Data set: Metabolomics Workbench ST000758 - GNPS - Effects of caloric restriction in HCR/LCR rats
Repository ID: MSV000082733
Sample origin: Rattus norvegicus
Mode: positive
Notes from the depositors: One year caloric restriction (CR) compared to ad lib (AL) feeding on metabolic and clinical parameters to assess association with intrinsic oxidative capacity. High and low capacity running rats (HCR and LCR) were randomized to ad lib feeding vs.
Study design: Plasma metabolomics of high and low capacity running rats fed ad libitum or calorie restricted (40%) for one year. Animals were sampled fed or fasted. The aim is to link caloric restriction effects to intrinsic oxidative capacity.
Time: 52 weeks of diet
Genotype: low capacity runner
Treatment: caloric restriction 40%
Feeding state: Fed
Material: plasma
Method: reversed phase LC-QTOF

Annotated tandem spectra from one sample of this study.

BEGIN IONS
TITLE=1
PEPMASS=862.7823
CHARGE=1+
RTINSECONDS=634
862.7823 100 C54H104NO6+ precursor
860.0018 1
845.7578 2 C54H101O6+
605.5449 4
603.5328 13 C39H71O4+
591.5330 3 C38H71O4+
589.5168 34 C38H69O4+
579.5333 1 C37H71O4+
577.5167 19 C37H69O4+
575.5020 22 C37H67O4+
565.5170 26 C36H69O4+
563.5020 29 C36H67O4+
561.4852 8 C36H65O4+
END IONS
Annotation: triacylglycerol; TG 51:2; C54H100O6; [M+NH4]+.

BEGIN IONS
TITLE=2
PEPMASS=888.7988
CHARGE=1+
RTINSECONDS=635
888.7964 100 C56H106NO6+ precursor
885.9408 1
871.7713 8 C56H103O6+
870.8605 2
629.5467 1
615.5324 11 C40H71O4+
603.5325 12 C39H71O4+
601.5175 32 C39H69O4+
591.5328 37 C38H71O4+
589.5172 42 C38H69O4+
587.5008 4 C38H67O4+
577.5161 4 C37H69O4+
575.5015 8 C37H67O4+
339.2888 1
END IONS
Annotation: Level 3: TG 53:3 | C56H102O6 | [M+NH4]+.

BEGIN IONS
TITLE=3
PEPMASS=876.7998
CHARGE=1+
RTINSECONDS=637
876.7936 57 C55H106NO6+ precursor
873.9811 6
859.7699 16 C55H103O6+
605.5418 7
603.5303 84 C39H71O4+
579.5278 23
579.2767 5
579.0900 9
578.8856 5
578.5253 5
577.5146 100
575.5001 29 C37H67O4+
339.2885 4
265.2523 7 C18H33O+
END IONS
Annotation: Lipid: TG 52:2 (C55H102O6, [M+NH4]+). Sum composition; the individual chains are not resolved.

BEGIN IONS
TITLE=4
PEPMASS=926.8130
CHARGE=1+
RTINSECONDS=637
926.8122 100 C59H108NO6+ precursor
909.7818 12
653.5464 7 C43H73O4+
627.5317 12 C41H71O4+
625.5157 10 C41H69O4+
605.5477 26 C39H73O4+
603.5320 5 C39H71O4+
579.5328 3 C37H71O4+
577.5161 6 C37H69O4+
341.3040 2 C21H41O3+
339.2881 2 C21H39O3+
287.2355 3 C20H31O+
269.2255 2 C20H29+
203.1785 1 C15H23+
END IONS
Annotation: The ion is C59H108NO6+. Class: Glycerolipids.

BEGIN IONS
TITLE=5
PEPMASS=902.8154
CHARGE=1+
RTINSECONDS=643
902.8099 100 C57H108NO6+ precursor
899.9072 3
885.7860 16 C57H105O6+
867.7752 3
629.5476 17 C41H73O4+
605.5466 62 C39H73O4+
603.5306 89 C39H71O4+
601.5157 67 C39H69O4+
577.5167 10 C37H69O4+
575.5007 10 C37H67O4+
END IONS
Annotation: triacylglycerol; TG 54:3; C57H104O6; [M+NH4]+.

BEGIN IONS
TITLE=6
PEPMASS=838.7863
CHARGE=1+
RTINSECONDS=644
838.7791 100 C52H104NO6+ precursor
593.5400 2
579.5309 14 C37H71O4+
565.5144 51
551.5012 21 C35H67O4+
537.4822 14
369.3524 2
END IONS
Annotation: triacylglycerol; TG 49:0; C52H100O6; [M+NH4]+.

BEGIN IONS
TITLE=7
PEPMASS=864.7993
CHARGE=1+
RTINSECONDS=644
864.7966 100 C54H106NO6+ precursor
847.7712 1
605.5465 7 C39H73O4+
593.5496 1
591.5327 38 C38H71O4+
579.5318 5 C37H71O4+
577.5168 31 C37H69O4+
565.5165 36 C36H69O4+
563.4988 12
551.5021 2 C35H67O4+
END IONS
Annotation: Lipid: TG 51:1 (C54H102O6, [M+NH4]+). Only the total of carbons and double bonds is known.

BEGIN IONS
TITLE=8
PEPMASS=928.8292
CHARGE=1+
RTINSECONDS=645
928.8282 100 C59H110NO6+ precursor
911.7991 11
893.7850 2
655.5623 7 C43H75O4+
633.5782 2 C41H77O4+
631.5625 18 C41H75O4+
629.5469 17 C41H73O4+
627.5323 8 C41H71O4+
605.5471 6 C39H73O4+
603.5320 5 C39H71O4+
601.5148 8 C39H69O4+
599.5006 8 C39H67O4+
579.5321 3 C37H71O4+
577.5163 6 C37H69O4+
END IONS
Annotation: The ion is C59H110NO6+. Class: Glycerolipids.

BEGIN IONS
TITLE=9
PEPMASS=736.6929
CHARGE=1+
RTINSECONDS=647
736.6968 94 C50H90NO2+ precursor
719.7328 11
719.5908 18
719.5594 7
701.7491 9
701.5724 13
701.5512 15
683.5567 11
449.2972 9
383.3283 6 C27H43O+
369.3471 22
178.9997 6
88.1129 100
88.0778 8
END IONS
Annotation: The ion is C50H90NO2+.

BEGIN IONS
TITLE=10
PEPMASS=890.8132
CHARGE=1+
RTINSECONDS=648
890.8127 100 C56H108NO6+ precursor
873.7871 2 C56H105O6+
633.5815 1
631.5611 1
617.5474 14 C40H73O4+
605.5483 4 C39H73O4+
603.5319 19 C39H71O4+
593.5471 15 C38H73O4+
591.5307 29 C38H71O4+
589.5164 11 C38H69O4+
577.5148 8 C37H69O4+
575.5006 6 C37H67O4+
END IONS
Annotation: Level 3: TG 53:2 | C56H104O6 | [M+NH4]+.

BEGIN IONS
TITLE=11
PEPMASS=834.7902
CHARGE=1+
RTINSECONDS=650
834.7849 100 C53H104NO5+ precursor
817.7586 19 C53H101O5+
774.5961 5
774.5686 5
591.5700 7 C39H75O3+
589.5553 7 C39H73O3+
577.5208 13 C37H69O4+
575.4987 18
563.5377 12 C37H71O3+
561.5205 86 C37H69O3+
537.5208 63 C35H69O3+
535.5029 20
533.4954 6 C35H65O3+
369.3466 9
END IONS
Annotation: C53H104NO5+; most likely C53H100O5 as [M+NH4]+. No structure assigned. Class: Glycerolipids.

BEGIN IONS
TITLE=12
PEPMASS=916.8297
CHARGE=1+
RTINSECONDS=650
916.8275 100 C58H110NO6+ precursor
899.7961 3
898.8894 19
643.5641 4 C42H75O4+
629.5430 2
619.5639 14 C40H75O4+
617.5474 16 C40H73O4+
615.5342 5 C40H71O4+
614.6199 3 C42H80NO+
603.5300 7
601.5135 10
575.4977 2
573.4888 2 C37H65O4+
264.2694 3 C18H34N+
END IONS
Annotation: Lipid: TG 55:3 (C58H106O6, [M+NH4]+). Only the total of carbons and double bonds is known.

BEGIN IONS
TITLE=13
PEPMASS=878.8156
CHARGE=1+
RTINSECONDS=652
878.8101 100 C55H108NO6+ precursor
875.9931 3
861.7860 3
605.5469 90 C39H73O4+
579.5311 97 C37H71O4+
577.5161 99 C37H69O4+
551.5010 5 C35H67O4+
END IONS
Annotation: Level 3: TG 52:1 | C55H104O6 | [M+NH4]+.

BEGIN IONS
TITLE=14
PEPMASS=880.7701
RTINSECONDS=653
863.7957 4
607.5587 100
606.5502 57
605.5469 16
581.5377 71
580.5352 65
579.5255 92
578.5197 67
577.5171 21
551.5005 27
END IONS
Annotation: Unassigned.

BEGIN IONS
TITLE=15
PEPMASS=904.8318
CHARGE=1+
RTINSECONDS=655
904.8270 100 C57H110NO6+ precursor
887.8023 3 C57H107O6+
631.5623 17 C41H75O4+
607.5624 27 C39H75O4+
605.5473 57 C39H73O4+
603.5319 62 C39H71O4+
577.5167 8 C37H69O4+
575.5013 10 C37H67O4+
END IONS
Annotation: [M+NH4]+ of TG 54:2, C57H106O6 (rule-based lipid annotation).

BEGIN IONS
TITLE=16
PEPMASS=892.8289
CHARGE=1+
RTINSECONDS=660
892.8289 100 C56H110NO6+ precursor
875.7257 1
857.7089 2
635.5915 1
633.5801 1 C41H77O4+
621.5754 1
619.5637 12 C40H75O4+
607.5635 2 C39H75O4+
605.5505 11 C39H73O4+
593.5493 21 C38H73O4+
591.5319 15 C38H71O4+
579.5322 4 C37H71O4+
577.5178 9 C37H69O4+
565.5161 1 C36H69O4+
END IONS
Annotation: Lipid: TG 53:1 (C56H106O6, [M+NH4]+).

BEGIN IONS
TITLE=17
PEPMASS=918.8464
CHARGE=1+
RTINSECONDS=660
918.8452 100 C58H112NO6+ precursor
661.6085 1 C43H81O4+
647.5984 1 C42H79O4+
645.5785 11 C42H77O4+
631.5641 3 C41H75O4+
621.5768 18
619.5648 12 C40H75O4+
617.5496 6 C40H73O4+
605.5497 3 C39H73O4+
603.5323 8 C39H71O4+
591.5326 2 C38H71O4+
589.5183 1 C38H69O4+
577.5176 1 C37H69O4+
575.5023 10 C37H67O4+
END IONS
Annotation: [M+NH4]+ of TG 55:2, C58H108O6 (rule-based lipid annotation).

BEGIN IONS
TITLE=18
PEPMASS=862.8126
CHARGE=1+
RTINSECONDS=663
862.8188 100 C55H108NO5+ precursor
845.8994 3
845.7956 14 C55H105O5+
617.5841 2
605.5515 4 C39H73O4+
603.5424 6
593.5811 3
591.5757 8
589.5525 68 C39H73O3+
577.5167 10 C37H69O4+
575.4999 12
565.5574 67 C37H73O3+
563.5390 34 C37H71O3+
561.5240 18 C37H69O3+
END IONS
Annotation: Ion formula probably C55H108NO5+.

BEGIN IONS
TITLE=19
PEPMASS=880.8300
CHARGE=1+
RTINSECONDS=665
880.8285 100 C55H110NO6+ precursor
607.5634 42 C39H75O4+
593.5479 5 C38H73O4+
579.5323 72 C37H71O4+
551.5018 8 C35H67O4+
END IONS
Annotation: Level 3: TG 52:0 | C55H106O6 | [M+NH4]+.

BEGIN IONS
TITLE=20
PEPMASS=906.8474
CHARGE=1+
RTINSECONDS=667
906.8452 100 C57H112NO6+ precursor
635.5953 2
633.5797 17 C41H77O4+
607.5636 35 C39H75O4+
605.5483 50 C39H73O4+
579.5309 6 C37H71O4+
577.5176 14 C37H69O4+
549.4879 2
END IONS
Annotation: triacylglycerol; TG 54:1; C57H108O6; [M+NH4]+.
